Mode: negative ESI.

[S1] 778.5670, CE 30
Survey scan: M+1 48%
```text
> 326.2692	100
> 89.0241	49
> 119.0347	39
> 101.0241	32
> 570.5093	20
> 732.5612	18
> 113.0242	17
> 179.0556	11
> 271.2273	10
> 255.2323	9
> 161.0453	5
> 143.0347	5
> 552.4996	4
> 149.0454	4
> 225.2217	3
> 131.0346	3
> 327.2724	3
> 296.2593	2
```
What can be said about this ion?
The ion is C41H80NO12-. tR 415 s.

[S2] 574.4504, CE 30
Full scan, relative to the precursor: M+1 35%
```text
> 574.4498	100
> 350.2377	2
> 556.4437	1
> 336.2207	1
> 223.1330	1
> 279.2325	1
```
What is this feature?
No annotation. tR 409 s.

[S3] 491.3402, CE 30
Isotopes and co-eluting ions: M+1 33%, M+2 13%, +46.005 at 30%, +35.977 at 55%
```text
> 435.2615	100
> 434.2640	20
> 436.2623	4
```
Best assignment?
Unassigned. tR 411 s.

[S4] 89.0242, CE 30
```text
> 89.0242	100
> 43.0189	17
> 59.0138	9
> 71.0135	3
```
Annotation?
Peaks explained: 71.0135 C3H3O2-, 59.0138 C2H3O2-, 43.0189 C2H3O-. The ion is C3H5O3-. May be an in-source fragment. tR 405 s.

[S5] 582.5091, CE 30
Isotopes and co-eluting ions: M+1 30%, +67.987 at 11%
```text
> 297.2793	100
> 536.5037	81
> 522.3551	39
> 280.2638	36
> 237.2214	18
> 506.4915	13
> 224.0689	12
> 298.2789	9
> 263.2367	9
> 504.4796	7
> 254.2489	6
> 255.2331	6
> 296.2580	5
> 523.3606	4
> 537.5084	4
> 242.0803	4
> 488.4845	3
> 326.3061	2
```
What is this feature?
Fragment formulas: 536.5037 C34H66NO3-, 297.2793 C19H37O2-, 280.2638 C18H34NO-. The ion is C35H68NO5-. tR 414 s.

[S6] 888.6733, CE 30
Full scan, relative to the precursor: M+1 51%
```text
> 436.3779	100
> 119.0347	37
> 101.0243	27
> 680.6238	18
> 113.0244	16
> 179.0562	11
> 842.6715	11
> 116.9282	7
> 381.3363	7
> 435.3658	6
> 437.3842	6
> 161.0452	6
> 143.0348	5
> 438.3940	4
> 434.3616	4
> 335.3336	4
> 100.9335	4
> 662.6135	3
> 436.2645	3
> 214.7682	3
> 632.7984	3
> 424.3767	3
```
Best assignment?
Fragment formulas: 842.6715 C48H92NO10-, 436.3779 C27H50NO3-, 179.0562 C6H11O6-, 119.0347 C4H7O4-, 113.0244 C5H5O3-, 101.0243 C4H5O3-. Ion C49H94NO12-, likely [M+HCOO]- of C48H93NO10; structure open. tR 417 s.

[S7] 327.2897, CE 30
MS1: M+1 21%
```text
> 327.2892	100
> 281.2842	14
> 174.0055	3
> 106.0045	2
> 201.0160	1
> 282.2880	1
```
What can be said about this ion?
The ion is C20H39O3-. tR 410 s.

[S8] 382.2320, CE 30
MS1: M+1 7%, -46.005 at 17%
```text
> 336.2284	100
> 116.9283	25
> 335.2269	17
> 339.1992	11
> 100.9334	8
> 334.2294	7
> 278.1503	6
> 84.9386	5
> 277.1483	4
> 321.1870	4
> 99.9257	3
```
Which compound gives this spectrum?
Unassigned. tR 414 s.

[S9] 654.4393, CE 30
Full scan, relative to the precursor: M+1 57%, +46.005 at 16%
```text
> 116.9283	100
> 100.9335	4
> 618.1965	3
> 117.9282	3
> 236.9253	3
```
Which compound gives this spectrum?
No confident match or formula. tR 417 s.

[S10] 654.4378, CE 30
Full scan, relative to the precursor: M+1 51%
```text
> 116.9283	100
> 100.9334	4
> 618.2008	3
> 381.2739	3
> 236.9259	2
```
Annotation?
Unknown. tR 415 s.

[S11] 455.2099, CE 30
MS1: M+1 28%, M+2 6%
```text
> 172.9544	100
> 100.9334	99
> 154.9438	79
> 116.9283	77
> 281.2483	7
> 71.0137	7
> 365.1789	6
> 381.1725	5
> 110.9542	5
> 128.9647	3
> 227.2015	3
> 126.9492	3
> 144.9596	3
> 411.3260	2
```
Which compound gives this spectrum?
Not annotated. tR 411 s.

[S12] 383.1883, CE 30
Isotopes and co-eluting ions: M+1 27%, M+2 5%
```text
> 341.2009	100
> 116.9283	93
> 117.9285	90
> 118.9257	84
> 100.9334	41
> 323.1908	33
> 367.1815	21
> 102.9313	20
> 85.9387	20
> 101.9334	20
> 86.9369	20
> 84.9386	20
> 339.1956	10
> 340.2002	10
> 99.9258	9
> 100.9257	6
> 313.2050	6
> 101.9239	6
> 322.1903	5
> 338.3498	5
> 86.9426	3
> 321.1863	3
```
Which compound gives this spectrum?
Unassigned. tR 408 s.

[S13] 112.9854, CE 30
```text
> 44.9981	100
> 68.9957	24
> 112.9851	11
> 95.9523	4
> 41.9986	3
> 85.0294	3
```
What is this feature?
The ion is C2H2NaO4-. This ion alone may not settle the call. tR 405 s.

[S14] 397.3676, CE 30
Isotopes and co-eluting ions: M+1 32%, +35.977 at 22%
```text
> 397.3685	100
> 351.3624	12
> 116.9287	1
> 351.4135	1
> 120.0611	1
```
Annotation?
The ion is C25H49O3-. tR 405 s.

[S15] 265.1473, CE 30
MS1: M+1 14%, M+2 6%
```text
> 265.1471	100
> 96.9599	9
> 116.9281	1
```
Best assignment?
[M-H]- of C12H26O4S: Dodecyl sulfate, CCCCCCCCCCCCOS(=O)(=O)O, or an isomer much like it. tR 417 s.
Structure candidates for C12H26O4S [M-H]-, most likely first: Dodecyl sulfate, CCCCCCCCCCCCOS(=O)(=O)O: 91% | none of these: 9%

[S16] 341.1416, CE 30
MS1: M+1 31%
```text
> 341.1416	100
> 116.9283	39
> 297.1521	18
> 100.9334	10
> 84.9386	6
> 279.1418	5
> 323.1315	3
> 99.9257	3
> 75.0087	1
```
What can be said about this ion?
No confident match or formula. tR 407 s.

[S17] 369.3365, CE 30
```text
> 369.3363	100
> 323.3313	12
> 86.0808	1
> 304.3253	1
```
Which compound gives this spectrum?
The ion is C23H45O3-. Likely class: Fatty Acyls. tR 417 s.

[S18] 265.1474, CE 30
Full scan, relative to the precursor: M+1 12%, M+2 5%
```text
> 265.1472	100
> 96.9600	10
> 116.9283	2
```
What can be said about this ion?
[M-H]- of C12H26O4S: Dodecyl sulfate, CCCCCCCCCCCCOS(=O)(=O)O, or an isomer much like it. tR 413 s.
Structure candidates for C12H26O4S [M-H]-, most likely first: Dodecyl sulfate, CCCCCCCCCCCCOS(=O)(=O)O: 91% | none of these: 9%

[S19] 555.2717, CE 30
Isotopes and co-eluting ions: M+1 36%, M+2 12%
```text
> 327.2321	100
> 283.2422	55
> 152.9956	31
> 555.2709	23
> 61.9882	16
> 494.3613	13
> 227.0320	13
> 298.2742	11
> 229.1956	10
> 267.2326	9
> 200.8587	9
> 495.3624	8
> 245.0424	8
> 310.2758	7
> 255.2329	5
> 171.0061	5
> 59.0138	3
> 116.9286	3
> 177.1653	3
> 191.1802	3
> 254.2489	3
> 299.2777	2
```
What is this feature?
Fragment formulas: 327.2321 C22H31O2-, 283.2422 C21H31-, 267.2326 C17H31O2-, 229.1956 C17H25-, 227.0320 C6H12O7P-, 152.9956 C3H6O5P-. LPG 22:6, C28H45O9P, [M-H]-; lysophosphatidylglycerol by its class-specific fragments. tR 413 s.

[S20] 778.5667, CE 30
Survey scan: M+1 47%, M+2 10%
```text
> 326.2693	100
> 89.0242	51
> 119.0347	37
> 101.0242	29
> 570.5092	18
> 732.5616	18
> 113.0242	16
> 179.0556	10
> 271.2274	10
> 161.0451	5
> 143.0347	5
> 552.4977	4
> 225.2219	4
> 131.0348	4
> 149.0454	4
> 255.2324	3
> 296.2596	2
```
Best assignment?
Assigned ions: 326.2693 C19H36NO3-, 119.0347 C4H7O4-, 89.0242 C3H5O3-. The ion is C41H80NO12-. tR 411 s.

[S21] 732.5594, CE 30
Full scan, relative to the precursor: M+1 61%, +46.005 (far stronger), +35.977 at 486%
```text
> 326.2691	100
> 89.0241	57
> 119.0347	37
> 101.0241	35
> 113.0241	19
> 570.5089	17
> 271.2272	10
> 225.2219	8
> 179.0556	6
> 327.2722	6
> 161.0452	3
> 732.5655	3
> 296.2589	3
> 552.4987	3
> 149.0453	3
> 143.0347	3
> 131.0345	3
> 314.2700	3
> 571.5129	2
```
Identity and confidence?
Assigned ions: 326.2691 C19H36NO3-, 119.0347 C4H7O4-, 101.0241 C4H5O3-, 89.0241 C3H5O3-. Ion C40H78NO10-, likely [M-H]- of C40H79NO10; structure open. tR 404 s.

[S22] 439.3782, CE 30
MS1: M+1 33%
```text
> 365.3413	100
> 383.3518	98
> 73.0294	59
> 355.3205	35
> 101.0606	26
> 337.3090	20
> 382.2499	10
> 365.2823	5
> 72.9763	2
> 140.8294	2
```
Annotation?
Main product ions: 383.3518 C24H47O3-, 365.3413 C24H45O2-, 73.0294 C3H5O2-. The ion is C27H51O4-. tR 405 s.

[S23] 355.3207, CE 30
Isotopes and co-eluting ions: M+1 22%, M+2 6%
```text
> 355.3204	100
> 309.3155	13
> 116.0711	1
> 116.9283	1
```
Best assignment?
The ion is C22H43O3-. tR 413 s.

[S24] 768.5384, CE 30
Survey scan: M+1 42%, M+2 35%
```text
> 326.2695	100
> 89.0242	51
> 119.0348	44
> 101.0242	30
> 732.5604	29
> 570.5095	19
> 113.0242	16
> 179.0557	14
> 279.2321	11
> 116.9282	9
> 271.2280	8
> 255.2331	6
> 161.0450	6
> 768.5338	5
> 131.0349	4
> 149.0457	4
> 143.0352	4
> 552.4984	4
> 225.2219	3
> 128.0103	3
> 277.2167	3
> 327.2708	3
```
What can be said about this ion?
Ion C40H79ClNO10-, likely [M+Cl]- of C40H79NO10; structure open. tR 412 s.

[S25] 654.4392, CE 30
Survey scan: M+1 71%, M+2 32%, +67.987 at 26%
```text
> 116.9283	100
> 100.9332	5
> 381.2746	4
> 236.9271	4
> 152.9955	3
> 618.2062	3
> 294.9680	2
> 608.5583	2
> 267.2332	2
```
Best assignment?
No confident match or formula. tR 412 s.

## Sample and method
Source: Mus musculus
Mass spectrometer: Thermo Orbitrap Exploris 120
Time: 8 weeks
Treatment: sodium fluoride (gavage)
Extract: 80% methanol-water
Strain: C57BL/6J
Material: ileal contents
Dose: 12 mg/kg
Title: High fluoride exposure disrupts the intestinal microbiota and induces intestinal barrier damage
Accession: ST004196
